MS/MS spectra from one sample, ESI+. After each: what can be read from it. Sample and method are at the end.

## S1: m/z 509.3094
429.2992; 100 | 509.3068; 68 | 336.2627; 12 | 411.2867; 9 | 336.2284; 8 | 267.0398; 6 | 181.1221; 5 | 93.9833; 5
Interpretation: Unknown. Observed at 316 s.

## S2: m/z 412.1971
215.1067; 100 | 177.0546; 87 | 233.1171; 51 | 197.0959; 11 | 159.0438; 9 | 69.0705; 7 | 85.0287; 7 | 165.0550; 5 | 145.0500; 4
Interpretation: C20H30NO8+; most likely C20H26O8 as [M+NH4]+. No structure assigned. Observed at 321 s.
Ranked candidates for C20H26O8 [M+NH4]+: CC(C)=CCc1cc(C=CC(=O)O)ccc1OC1OC(CO)C(O)C(O)C1O (in silico): 0.16 | none of these: 0.84
Assigned peaks: 69.0705 C5H9+ | 85.0287 C4H5O2+ | 145.0500 C6H9O4+ | 159.0438 C10H7O2+ | 165.0550 C9H9O3+ | 177.0546 C10H9O3+ | 197.0959 C14H13O+ | 215.1067 C14H15O2+ | 233.1171 C14H17O3+

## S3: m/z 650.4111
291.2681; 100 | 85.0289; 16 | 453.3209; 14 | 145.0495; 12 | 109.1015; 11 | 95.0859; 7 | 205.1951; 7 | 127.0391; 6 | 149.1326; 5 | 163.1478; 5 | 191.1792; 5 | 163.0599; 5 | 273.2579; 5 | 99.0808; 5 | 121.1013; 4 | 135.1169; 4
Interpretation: C32H60NO12+; most likely C32H56O12 as [M+NH4]+. No structure assigned. Likely class: Prenol lipids. Observed at 348 s.
Assigned peaks: 85.0289 C4H5O2+ | 95.0859 C7H11+ | 99.0808 C6H11O+ | 109.1015 C8H13+ | 121.1013 C9H13+ | 127.0391 C6H7O3+ | 135.1169 C10H15+ | 145.0495 C6H9O4+ | 149.1326 C11H17+ | 163.0599 C6H11O5+ | 163.1478 C12H19+ | 191.1792 C14H23+ | 205.1951 C15H25+ | 273.2579 C20H33+ | 291.2681 C20H35O+ | 453.3209 C26H45O6+

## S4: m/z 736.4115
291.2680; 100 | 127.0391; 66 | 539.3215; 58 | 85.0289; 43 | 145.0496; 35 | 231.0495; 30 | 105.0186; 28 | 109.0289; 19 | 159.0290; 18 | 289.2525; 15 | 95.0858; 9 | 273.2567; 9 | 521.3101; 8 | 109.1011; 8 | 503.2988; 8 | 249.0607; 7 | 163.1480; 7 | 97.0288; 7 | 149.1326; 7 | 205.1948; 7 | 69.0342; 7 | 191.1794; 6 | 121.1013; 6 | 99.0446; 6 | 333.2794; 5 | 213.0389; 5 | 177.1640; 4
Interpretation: C35H62NO15+; most likely C35H58O15 as [M+NH4]+. No structure assigned. Likely class: Prenol lipids. Observed at 358 s.
Assigned peaks: 69.0342 C4H5O+ | 85.0289 C4H5O2+ | 95.0858 C7H11+ | 97.0288 C5H5O2+ | 99.0446 C5H7O2+ | 105.0186 C3H5O4+ | 109.0289 C6H5O2+ | 109.1011 C8H13+ | 121.1013 C9H13+ | 127.0391 C6H7O3+ | 145.0496 C6H9O4+ | 149.1326 C11H17+ | 159.0290 C6H7O5+ | 163.1480 C12H19+ | 177.1640 C13H21+ | 191.1794 C14H23+ | 205.1948 C15H25+ | 213.0389 C9H9O6+ | 231.0495 C9H11O7+ | 249.0607 C9H13O8+ | 273.2567 C20H33+ | 289.2525 C20H33O+ | 291.2680 C20H35O+ | 333.2794 C22H37O2+ | 539.3215 C29H47O9+

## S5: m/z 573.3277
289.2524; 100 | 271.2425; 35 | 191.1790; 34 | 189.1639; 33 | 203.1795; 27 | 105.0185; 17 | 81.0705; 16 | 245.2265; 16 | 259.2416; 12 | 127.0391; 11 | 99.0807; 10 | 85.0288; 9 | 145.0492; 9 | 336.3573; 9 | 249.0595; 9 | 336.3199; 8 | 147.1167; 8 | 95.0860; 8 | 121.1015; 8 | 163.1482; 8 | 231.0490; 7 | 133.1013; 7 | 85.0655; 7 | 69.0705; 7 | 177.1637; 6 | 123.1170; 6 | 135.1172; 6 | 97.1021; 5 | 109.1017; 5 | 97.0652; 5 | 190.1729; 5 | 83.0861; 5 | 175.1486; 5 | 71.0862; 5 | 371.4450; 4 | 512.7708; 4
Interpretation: C29H49O11+; most likely C29H48O11 as [M+H]+. No structure assigned. Likely class: Prenol lipids. Observed at 366 s.
Assigned peaks: 69.0705 C5H9+ | 71.0862 C5H11+ | 81.0705 C6H9+ | 83.0861 C6H11+ | 85.0288 C4H5O2+ | 85.0655 C5H9O+ | 95.0860 C7H11+ | 97.0652 C6H9O+ | 97.1021 C7H13+ | 99.0807 C6H11O+ | 105.0185 C3H5O4+ | 109.1017 C8H13+ | 121.1015 C9H13+ | 123.1170 C9H15+ | 127.0391 C6H7O3+ | 133.1013 C10H13+ | 135.1172 C10H15+ | 145.0492 C6H9O4+ | 147.1167 C11H15+ | 163.1482 C12H19+ | 175.1486 C13H19+ | 177.1637 C13H21+ | 189.1639 C14H21+ | 191.1790 C14H23+ | 203.1795 C15H23+ | 231.0490 C9H11O7+ | 245.2265 C18H29+ | 249.0595 C9H13O8+ | 259.2416 C19H31+ | 271.2425 C20H31+ | 289.2524 C20H33O+

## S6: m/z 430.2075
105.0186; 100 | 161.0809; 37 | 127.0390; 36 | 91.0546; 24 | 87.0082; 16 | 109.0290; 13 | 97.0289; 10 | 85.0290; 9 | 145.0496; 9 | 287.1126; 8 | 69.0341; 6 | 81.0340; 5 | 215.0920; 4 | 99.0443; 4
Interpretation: C20H32NO9+; most likely C20H28O9 as [M+NH4]+. No structure assigned. Observed at 393 s.
Assigned peaks: 69.0341 C4H5O+ | 81.0340 C5H5O+ | 85.0290 C4H5O2+ | 87.0082 C3H3O3+ | 91.0546 C7H7+ | 97.0289 C5H5O2+ | 99.0443 C5H7O2+ | 105.0186 C3H5O4+ | 109.0290 C6H5O2+ | 127.0390 C6H7O3+ | 145.0496 C6H9O4+ | 161.0809 C7H13O4+ | 215.0920 C10H15O5+ | 287.1126 C13H19O7+

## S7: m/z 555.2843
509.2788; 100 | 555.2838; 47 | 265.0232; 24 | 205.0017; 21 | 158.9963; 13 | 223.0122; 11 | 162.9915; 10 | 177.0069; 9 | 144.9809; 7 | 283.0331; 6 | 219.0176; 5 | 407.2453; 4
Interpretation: No annotation. Observed at 408 s.

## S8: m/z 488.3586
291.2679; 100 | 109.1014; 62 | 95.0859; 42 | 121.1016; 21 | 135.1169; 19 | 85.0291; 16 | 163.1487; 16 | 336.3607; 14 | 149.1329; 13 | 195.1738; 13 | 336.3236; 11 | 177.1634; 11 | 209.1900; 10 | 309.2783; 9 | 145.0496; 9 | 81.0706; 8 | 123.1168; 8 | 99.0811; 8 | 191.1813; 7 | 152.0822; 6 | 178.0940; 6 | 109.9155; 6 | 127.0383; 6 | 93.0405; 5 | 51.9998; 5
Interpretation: C26H50NO7+; most likely C26H46O7 as [M+NH4]+. No structure assigned. Likely class: Prenol lipids. Observed at 414 s.
Assigned peaks: 81.0706 C6H9+ | 85.0291 C4H5O2+ | 95.0859 C7H11+ | 99.0811 C6H11O+ | 109.1014 C8H13+ | 121.1016 C9H13+ | 123.1168 C9H15+ | 127.0383 C6H7O3+ | 135.1169 C10H15+ | 145.0496 C6H9O4+ | 149.1329 C11H17+ | 163.1487 C12H19+ | 177.1634 C13H21+ | 195.1738 C13H23O+ | 209.1900 C14H25O+ | 291.2679 C20H35O+ | 309.2783 C20H37O2+

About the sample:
Sample origin: Aeonium
MS platform: Orbitrap Fusion
Setting: botanical garden, adult live plants
Material: leaf
Study: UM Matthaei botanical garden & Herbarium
